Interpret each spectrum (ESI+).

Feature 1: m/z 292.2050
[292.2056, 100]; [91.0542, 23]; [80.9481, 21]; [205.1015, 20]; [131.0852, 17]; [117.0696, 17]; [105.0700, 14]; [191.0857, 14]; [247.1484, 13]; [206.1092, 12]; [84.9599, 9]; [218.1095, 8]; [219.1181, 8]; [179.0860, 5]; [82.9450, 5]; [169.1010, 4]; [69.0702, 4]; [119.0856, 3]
C21H26N+; most likely C21H25N as [M+H]+. No structure assigned. It comes off at 3.2 min.
Chance of each structure for C21H25N [M+H]+: Melitracen, CN(C)CCC=C1c2ccccc2C(C)(C)c2ccccc21 0.30; CN(C)CCCC12CCC(c3ccccc31)c1ccccc12 0.09; CC1Cc2ccccc2C(=CCCN(C)C)c2ccccc21 0.07; CNCCCCC12CCC(c3ccccc31)c1ccccc12 (in silico) 0.04; other 0.50
Peaks: 69.0702 C5H9+; 91.0542 C7H7+; 105.0700 C8H9+; 117.0696 C9H9+; 119.0856 C9H11+; 131.0852 C10H11+; 169.1010 C13H13+; 179.0860 C14H11+; 191.0857 C15H11+; 205.1015 C16H13+ (loss of C5H13N); 206.1092 C16H14+•; 218.1095 C17H14+•; 247.1484 C19H19+ (loss of C2H7N); 292.2056 C21H26N+ (precursor)

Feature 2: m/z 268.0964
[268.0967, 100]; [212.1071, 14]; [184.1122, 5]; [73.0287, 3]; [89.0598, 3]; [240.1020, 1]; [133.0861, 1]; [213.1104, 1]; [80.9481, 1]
The ion is C16H14NO3+. Class: Coumarins and derivatives. It comes off at 3.5 min.
Peaks: 73.0287 C3H5O2+; 184.1122 C13H14N+ (loss of C3O3); 212.1071 C14H14NO+ (loss of C2O2); 240.1020 C15H14NO2+ (loss of CO); 268.0967 C16H14NO3+ (precursor)

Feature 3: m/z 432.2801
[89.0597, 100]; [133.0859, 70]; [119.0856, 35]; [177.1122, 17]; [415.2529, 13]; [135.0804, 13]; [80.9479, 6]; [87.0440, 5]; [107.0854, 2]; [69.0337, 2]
Best structure, with high confidence: Nonaethylene glycol, OCCOCCOCCOCCOCCOCCOCCOCCOCCO (C18H38O10, [M+NH4]+). Class: Organooxygen compounds. It comes off at 3.9 min.
Chance of each structure for C18H38O10 [M+NH4]+: Nonaethylene glycol, OCCOCCOCCOCCOCCOCCOCCOCCOCCO 0.92; other 0.08
Peaks: 87.0440 C4H7O2+; 89.0597 C4H9O2+ from *CCOCCO; 119.0856 C9H11+; 135.0804 C9H11O+; 177.1122 C8H17O4+ from *CCOCCOCCOCCO; 415.2529 C18H39O10+ (loss of NH3)

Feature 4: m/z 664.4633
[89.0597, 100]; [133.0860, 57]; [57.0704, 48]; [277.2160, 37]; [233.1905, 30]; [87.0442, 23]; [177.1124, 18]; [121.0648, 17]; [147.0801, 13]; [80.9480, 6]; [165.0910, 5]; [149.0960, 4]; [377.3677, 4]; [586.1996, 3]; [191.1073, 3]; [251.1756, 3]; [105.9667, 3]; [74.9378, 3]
C34H66NO11+; most likely C34H62O11 as [M+NH4]+. No structure assigned. It comes off at 4.5 min.
Chance of each structure for C34H62O11 [M+NH4]+: Oxtoxynol-10, CC(C)(C)CC(C)(C)c1ccc(OCCOCCOCCOCCOCCOCCOCCOCCOCCOCCO)cc1 0.48; CCCCCCCCc1ccc(OCCOCCOCCOCCOCCOCCOCCOCCOCCOCCO)cc1 0.10; other 0.42
Peaks: 57.0704 C4H9+; 87.0442 C4H7O2+; 89.0597 C4H9O2+; 121.0648 C8H9O+; 147.0801 C10H11O+; 149.0960 C10H13O+; 165.0910 C10H13O2+; 177.1124 C8H17O4+; 233.1905 C16H25O+; 277.2160 C18H29O2+

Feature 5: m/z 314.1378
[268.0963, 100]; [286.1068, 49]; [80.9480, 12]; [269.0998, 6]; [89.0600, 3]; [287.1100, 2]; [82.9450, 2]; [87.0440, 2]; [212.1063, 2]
The ion is C18H20NO4+. Class: Coumarins and derivatives. It comes off at 5.9 min.
Peaks: 268.0963 C16H14NO3+ (loss of C2H6O); 286.1068 C16H16NO4+ (loss of C2H4)

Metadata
Instrument: Q Exactive
Preparation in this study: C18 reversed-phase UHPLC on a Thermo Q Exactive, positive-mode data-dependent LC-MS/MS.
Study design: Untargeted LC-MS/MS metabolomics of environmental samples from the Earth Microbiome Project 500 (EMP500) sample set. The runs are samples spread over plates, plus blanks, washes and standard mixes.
Sample metadata: method: C18 reversed-phase UHPLC, Q Exactive, positive mode; material: standard mix; run type: standard
Project: EMP 500 Metabolomics
